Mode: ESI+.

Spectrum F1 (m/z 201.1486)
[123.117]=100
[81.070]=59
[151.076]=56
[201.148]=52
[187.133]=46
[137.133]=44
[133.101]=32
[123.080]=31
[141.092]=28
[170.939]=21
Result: Ion C11H21O3+, likely [M+H]+ of C11H20O3; structure open. tR 26.9 min.

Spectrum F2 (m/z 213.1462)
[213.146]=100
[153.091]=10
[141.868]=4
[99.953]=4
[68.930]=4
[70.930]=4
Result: No annotation. tR 28.6 min.

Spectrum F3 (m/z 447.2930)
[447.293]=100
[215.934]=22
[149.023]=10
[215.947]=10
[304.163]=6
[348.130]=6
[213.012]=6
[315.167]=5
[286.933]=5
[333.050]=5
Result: No confident match or formula. tR 29.5 min.

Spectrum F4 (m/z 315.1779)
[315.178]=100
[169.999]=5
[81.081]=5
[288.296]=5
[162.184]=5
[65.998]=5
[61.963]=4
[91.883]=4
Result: Not annotated. tR 28.6 min.

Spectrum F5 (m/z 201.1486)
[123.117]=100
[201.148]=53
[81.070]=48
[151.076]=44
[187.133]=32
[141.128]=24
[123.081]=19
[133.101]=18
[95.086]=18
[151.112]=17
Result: Ion C11H21O3+, likely [M+H]+ of C11H20O3; structure open. tR 26.6 min.

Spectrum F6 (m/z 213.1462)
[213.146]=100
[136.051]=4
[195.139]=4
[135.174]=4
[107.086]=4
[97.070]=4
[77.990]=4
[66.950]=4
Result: Not annotated. tR 27.5 min.

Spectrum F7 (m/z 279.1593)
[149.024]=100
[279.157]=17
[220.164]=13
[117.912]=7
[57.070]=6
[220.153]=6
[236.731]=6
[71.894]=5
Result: Ion C16H23O4+, likely [M+H]+ of C16H22O4; structure open. Class: Benzene and substituted derivatives. tR 26.3 min.
Chance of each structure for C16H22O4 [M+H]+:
  Diisobutyl phthalate, CC(C)COC(=O)c1ccccc1C(=O)OCC(C)C (0.30)
  Dibutyl phthalate, CCCCOC(=O)c1ccccc1C(=O)OCCCC (0.14)
  none of these (0.56)

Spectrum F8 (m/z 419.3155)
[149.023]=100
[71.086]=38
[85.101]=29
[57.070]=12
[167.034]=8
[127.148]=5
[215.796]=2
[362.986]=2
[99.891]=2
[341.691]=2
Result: Level 4: C26H43O4+. tR 30.6 min.

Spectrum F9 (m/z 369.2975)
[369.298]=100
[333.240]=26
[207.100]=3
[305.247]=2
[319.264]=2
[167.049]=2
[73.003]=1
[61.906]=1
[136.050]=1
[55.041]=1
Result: No confident match or formula. tR 25.1 min.

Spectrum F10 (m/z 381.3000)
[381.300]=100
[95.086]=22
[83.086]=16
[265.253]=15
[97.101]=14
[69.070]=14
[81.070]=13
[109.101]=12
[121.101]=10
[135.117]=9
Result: The ion is C23H41O4+. tR 26.1 min.

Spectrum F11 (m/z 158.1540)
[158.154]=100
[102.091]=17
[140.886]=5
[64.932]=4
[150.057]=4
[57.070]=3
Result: Ion C9H20NO+, likely [M+H]+ of C9H19NO; structure open. tR 30.6 min.
Chance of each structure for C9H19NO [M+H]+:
  N,N-dibutylformamide, CCCCN(C=O)CCCC (0.28)
  N-tert-butyl-2,2-dimethylpropanamide, CC(C)(C)NC(=O)C(C)(C)C (0.04)
  none of these (0.68)

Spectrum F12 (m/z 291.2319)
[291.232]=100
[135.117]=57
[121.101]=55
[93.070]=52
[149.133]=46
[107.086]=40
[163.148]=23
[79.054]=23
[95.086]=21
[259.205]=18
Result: The ion is C19H31O2+. tR 25.1 min.

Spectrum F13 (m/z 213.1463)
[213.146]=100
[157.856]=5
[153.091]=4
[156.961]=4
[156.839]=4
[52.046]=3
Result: Not annotated. tR 29.0 min.

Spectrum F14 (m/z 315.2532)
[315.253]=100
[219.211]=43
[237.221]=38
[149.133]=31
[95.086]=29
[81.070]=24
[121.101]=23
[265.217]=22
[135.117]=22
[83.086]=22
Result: Ion C18H35O4+, likely [M+H]+ of C18H34O4; structure open. tR 25.8 min.

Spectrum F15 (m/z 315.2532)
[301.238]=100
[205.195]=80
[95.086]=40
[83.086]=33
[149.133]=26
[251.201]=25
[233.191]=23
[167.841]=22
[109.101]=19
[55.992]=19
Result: Ion C18H35O4+, likely [M+H]+ of C18H34O4; structure open. tR 25.2 min.
Chance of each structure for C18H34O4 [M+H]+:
  Dimethyl hexadecanedioate, COC(=O)CCCCCCCCCCCCCCC(=O)OC (0.29)
  Octadecanedioic acid, O=C(O)CCCCCCCCCCCCCCCCC(=O)O (0.09)
  17-methoxy-17-oxoheptadecanoic acid, COC(=O)CCCCCCCCCCCCCCCC(=O)O (0.03)
  none of these (0.59)

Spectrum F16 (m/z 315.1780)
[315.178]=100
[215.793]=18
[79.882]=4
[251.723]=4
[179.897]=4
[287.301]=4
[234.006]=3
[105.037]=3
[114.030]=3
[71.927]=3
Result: Unknown. tR 31.0 min.

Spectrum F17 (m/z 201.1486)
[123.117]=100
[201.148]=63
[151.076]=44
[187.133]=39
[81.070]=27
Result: The ion is C11H21O3+. tR 31.0 min.

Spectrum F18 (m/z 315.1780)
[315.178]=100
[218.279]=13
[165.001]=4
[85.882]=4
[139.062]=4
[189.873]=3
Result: Unknown. tR 27.1 min.

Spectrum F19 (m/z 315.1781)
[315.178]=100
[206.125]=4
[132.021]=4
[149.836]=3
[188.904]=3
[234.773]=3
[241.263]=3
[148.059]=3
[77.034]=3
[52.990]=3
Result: Unassigned. tR 28.2 min.

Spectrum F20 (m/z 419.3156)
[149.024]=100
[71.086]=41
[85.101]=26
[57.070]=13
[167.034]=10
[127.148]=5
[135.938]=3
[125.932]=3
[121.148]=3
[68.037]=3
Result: Level 4: C26H43O4+. tR 30.2 min.

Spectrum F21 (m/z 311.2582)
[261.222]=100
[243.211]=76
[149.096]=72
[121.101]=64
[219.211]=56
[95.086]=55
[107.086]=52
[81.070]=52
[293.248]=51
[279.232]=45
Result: The ion is C19H35O3+. tR 25.7 min.

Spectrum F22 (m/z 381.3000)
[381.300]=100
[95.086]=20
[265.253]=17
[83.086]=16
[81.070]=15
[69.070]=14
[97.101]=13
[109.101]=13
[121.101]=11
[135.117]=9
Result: The ion is C23H41O4+. tR 25.0 min.

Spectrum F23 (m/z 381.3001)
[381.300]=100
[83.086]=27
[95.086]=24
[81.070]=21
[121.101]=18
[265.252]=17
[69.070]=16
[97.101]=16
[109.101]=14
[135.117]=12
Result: The ion is C23H41O4+. tR 25.3 min.

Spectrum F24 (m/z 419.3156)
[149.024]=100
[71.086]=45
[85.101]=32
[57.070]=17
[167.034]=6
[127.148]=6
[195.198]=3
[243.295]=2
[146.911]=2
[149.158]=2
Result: Formula only (level 4): ion C26H43O4+; adduct uncertain. tR 31.0 min.

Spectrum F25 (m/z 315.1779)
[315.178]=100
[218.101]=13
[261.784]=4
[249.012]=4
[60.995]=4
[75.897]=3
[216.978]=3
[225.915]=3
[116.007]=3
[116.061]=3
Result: No annotation. tR 30.0 min.

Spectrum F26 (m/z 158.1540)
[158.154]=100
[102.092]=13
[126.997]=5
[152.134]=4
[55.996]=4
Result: Ion C9H20NO+, likely [M+H]+ of C9H19NO; structure open. tR 30.2 min.

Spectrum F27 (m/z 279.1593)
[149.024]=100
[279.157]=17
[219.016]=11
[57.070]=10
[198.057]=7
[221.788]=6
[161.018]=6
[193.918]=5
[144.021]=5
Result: Ion C16H23O4+, likely [M+H]+ of C16H22O4; structure open. tR 30.5 min.
Chance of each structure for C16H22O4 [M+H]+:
  Dibutyl phthalate, CCCCOC(=O)c1ccccc1C(=O)OCCCC (0.30)
  Diisobutyl phthalate, CC(C)COC(=O)c1ccccc1C(=O)OCC(C)C (0.15)
  none of these (0.55)

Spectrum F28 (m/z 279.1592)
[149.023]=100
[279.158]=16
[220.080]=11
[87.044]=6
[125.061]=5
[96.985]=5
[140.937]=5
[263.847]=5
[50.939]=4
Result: Ion C16H23O4+, likely [M+H]+ of C16H22O4; structure open. Class: Benzene and substituted derivatives. tR 27.7 min.
Chance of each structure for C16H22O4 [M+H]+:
  Octyl hydrogen phthalate, CCCCCCCCOC(=O)c1ccccc1C(=O)O (0.15)
  Dibutyl phthalate, CCCCOC(=O)c1ccccc1C(=O)OCCCC (0.06)
  Diisobutyl phthalate, CC(C)COC(=O)c1ccccc1C(=O)OCC(C)C (0.06)
  none of these (0.73)

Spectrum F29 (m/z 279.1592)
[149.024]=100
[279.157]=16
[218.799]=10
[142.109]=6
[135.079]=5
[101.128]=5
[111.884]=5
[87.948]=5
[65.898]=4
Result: Ion C16H23O4+, likely [M+H]+ of C16H22O4; structure open. tR 31.6 min.
Chance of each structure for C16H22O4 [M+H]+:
  Dibutyl phthalate, CCCCOC(=O)c1ccccc1C(=O)OCCCC (0.14)
  Octyl hydrogen phthalate, CCCCCCCCOC(=O)c1ccccc1C(=O)O (0.06)
  Diisobutyl phthalate, CC(C)COC(=O)c1ccccc1C(=O)OCC(C)C (0.05)
  none of these (0.75)

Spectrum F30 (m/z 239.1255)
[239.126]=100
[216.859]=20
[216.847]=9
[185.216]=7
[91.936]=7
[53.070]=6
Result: No annotation. tR 26.8 min.

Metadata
Source given for the study: environmental samples
Study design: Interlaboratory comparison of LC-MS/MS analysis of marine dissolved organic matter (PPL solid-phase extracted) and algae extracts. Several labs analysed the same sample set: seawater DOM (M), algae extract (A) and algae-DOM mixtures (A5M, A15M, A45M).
Run details: method: laboratory 24; extract: PPL solid-phase extraction; material: algae extract 45% in marine DOM
Title: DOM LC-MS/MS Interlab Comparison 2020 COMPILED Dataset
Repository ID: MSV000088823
